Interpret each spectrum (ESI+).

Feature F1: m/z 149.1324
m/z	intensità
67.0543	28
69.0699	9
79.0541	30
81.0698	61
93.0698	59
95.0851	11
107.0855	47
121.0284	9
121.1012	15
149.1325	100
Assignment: Composition C11H17+; not identified further. (p = 1.00). tR 5.6 min.
Peak assignments: 67.0543 = C5H7+ loss of C6H10 | 69.0699 = C5H9+ loss of C6H8 | 79.0541 = C6H7+ loss of C5H10 | 81.0698 = C6H9+ loss of C5H8 | 93.0698 = C7H9+ loss of C4H8 | 95.0851 = C7H11+ loss of C4H6 | 107.0855 = C8H11+ loss of C3H6 | 121.1012 = C9H13+ loss of C2H4 | 149.1325 = C11H17+ precursor

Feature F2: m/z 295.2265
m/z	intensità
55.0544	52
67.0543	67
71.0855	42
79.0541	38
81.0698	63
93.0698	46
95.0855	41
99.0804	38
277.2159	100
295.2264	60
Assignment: Composition C18H31O3+; not identified further. (p = 1.00). tR 5.6 min.
Peak assignments: 55.0544 = C4H7+ | 67.0543 = C5H7+ | 71.0855 = C5H11+ | 79.0541 = C6H7+ | 81.0698 = C6H9+ | 93.0698 = C7H9+ | 95.0855 = C7H11+ | 99.0804 = C6H11O+ loss of C12H20O2 | 277.2159 = C18H29O2+ loss of H2O | 295.2264 = C18H31O3+ precursor

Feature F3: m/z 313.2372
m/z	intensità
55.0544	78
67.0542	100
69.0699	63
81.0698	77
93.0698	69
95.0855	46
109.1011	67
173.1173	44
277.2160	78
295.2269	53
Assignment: Level 3: related to FA 18:2;O, with +O (+15.9949 Da). So [M+H]+ of C18H32O4. Likely change: an extra oxygen (hydroxylated or oxidized form). The link is tentative. tR 5.6 min.
Peak assignments: 55.0544 = C4H7+ | 67.0542 = C5H7+ | 69.0699 = C5H9+ | 81.0698 = C6H9+ | 93.0698 = C7H9+ | 95.0855 = C7H11+ | 109.1011 = C8H13+ | 277.2160 = C18H29O2+ loss of 2 H2O | 295.2269 = C18H31O3+ loss of H2O

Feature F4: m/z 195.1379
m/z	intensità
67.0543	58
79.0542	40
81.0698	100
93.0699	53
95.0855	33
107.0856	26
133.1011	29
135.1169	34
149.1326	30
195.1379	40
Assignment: Composition C12H19O2+; not identified further. (p = 1.00). tR 5.6 min.
Peak assignments: 67.0543 = C5H7+ loss of C7H12O2 | 79.0542 = C6H7+ loss of C6H12O2 | 81.0698 = C6H9+ loss of C6H10O2 | 93.0699 = C7H9+ loss of C5H10O2 | 95.0855 = C7H11+ loss of C5H8O2 | 107.0856 = C8H11+ loss of C4H8O2 | 133.1011 = C10H13+ loss of C2H6O2 | 135.1169 = C10H15+ loss of C2H4O2 | 149.1326 = C11H17+ loss of CH2O2 | 195.1379 = C12H19O2+ precursor

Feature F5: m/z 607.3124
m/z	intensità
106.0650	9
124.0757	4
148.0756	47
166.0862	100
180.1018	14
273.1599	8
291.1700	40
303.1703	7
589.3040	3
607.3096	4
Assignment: Ion C33H43N4O7+, likely [M+H]+ of C33H42N4O7; structure open. Class: Tetrapyrroles and derivatives. (p = 0.96). tR 5.5 min.
Peak assignments: 106.0650 = C7H8N+ | 148.0756 = C9H10NO+ | 166.0862 = C9H12NO2+ | 180.1018 = C10H14NO2+ | 273.1599 = C16H21N2O2+ | 291.1700 = C16H23N2O3+ | 303.1703 = C17H23N2O3+ | 607.3096 = C33H43N4O7+ precursor

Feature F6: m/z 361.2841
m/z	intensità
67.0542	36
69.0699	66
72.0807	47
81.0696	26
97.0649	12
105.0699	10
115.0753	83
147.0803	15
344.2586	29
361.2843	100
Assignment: Ion formula probably C22H37N2O2+. (p = 0.52). tR 5.6 min.
Peak assignments: 67.0542 = C5H7+ | 69.0699 = C5H9+ | 72.0807 = C4H10N+ | 81.0696 = C6H9+ | 97.0649 = C6H9O+ | 105.0699 = C8H9+ | 115.0753 = C6H11O2+ | 147.0803 = C10H11O+ | 344.2586 = C22H34NO2+ loss of NH3 | 361.2843 = C22H37N2O2+ precursor

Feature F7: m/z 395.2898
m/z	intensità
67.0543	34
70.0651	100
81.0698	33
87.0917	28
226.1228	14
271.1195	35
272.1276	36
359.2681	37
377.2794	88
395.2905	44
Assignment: Ion formula probably C22H39N2O4+. (p = 0.74). tR 5.5 min.
Peak assignments: 67.0543 = C5H7+ | 70.0651 = C4H8N+ | 81.0698 = C6H9+ | 87.0917 = C4H11N2+ | 359.2681 = C22H35N2O2+ loss of 2 H2O | 377.2794 = C22H37N2O3+ loss of H2O | 395.2905 = C22H39N2O4+ precursor

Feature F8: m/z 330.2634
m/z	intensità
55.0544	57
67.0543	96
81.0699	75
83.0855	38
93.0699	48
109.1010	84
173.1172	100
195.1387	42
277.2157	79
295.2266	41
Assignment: Ion C18H36NO4+, likely [M+NH4]+ of C18H32O4; structure open. (p = 0.97). tR 5.6 min.
Peak assignments: 55.0544 = C4H7+ | 67.0543 = C5H7+ | 81.0699 = C6H9+ | 83.0855 = C6H11+ | 93.0699 = C7H9+ | 109.1010 = C8H13+ | 173.1172 = C9H17O3+ loss of C9H19NO | 277.2157 = C18H29O2+ loss of 2 H2O + NH3 | 295.2266 = C18H31O3+ loss of H2O + NH3

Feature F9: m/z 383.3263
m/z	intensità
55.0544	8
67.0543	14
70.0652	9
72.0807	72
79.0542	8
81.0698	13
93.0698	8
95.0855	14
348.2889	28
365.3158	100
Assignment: Ion C22H43N2O3+, likely [M+H]+ of C22H42N2O3; structure open. (p = 0.99). tR 5.6 min.
Peak assignments: 55.0544 = C4H7+ | 67.0543 = C5H7+ | 70.0652 = C4H8N+ | 72.0807 = C4H10N+ | 79.0542 = C6H7+ | 81.0698 = C6H9+ | 93.0698 = C7H9+ | 95.0855 = C7H11+ | 348.2889 = C22H38NO2+ loss of H2O + NH3 | 365.3158 = C22H41N2O2+ loss of H2O

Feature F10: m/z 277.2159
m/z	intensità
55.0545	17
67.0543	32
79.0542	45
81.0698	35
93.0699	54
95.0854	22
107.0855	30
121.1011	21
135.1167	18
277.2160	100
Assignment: Composition C18H29O2+; not identified further. (p = 1.00). tR 5.6 min.
Peak assignments: 55.0545 = C4H7+ | 67.0543 = C5H7+ | 79.0542 = C6H7+ loss of C12H22O2 | 81.0698 = C6H9+ loss of C12H20O2 | 93.0699 = C7H9+ loss of C11H20O2 | 95.0854 = C7H11+ loss of C11H18O2 | 107.0855 = C8H11+ loss of C10H18O2 | 121.1011 = C9H13+ loss of C9H16O2 | 135.1167 = C10H15+ loss of C8H14O2 | 277.2160 = C18H29O2+ precursor

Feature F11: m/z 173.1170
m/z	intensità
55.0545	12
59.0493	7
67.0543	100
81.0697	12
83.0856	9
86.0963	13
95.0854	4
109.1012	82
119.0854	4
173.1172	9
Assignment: The ion is best explained as C9H17O3+. Possibly an in-source product of F8. tR 5.6 min.
Peak assignments: 55.0545 = C4H7+ loss of C5H10O3 | 59.0493 = C3H7O+ loss of C6H10O2 | 67.0543 = C5H7+ loss of C4H10O3 | 81.0697 = C6H9+ loss of C3H8O3 | 83.0856 = C6H11+ loss of C3H6O3 | 95.0854 = C7H11+ loss of C2H6O3 | 109.1012 = C8H13+ loss of CH2O2 + H2O | 119.0854 = C9H11+ loss of 3 H2O | 173.1172 = C9H17O3+ precursor

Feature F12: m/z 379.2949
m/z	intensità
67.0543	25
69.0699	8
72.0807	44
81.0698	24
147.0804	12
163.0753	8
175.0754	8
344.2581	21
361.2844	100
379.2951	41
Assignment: Ion C22H39N2O3+, likely [M+H]+ of C22H38N2O3; structure open. (p = 0.74). tR 5.6 min.
Peak assignments: 67.0543 = C5H7+ | 69.0699 = C5H9+ | 72.0807 = C4H10N+ | 81.0698 = C6H9+ | 147.0804 = C10H11O+ | 163.0753 = C10H11O2+ | 175.0754 = C11H11O2+ | 344.2581 = C22H34NO2+ loss of H2O + NH3 | 361.2844 = C22H37N2O2+ loss of H2O | 379.2951 = C22H39N2O3+ precursor

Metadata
Organism: Mus musculus
Instrument: Q Exactive
Material: feces
Genotype: heterozygous Baat knockout
Extract: 70% methanol
Title: BAAT knockout mouse metabolome
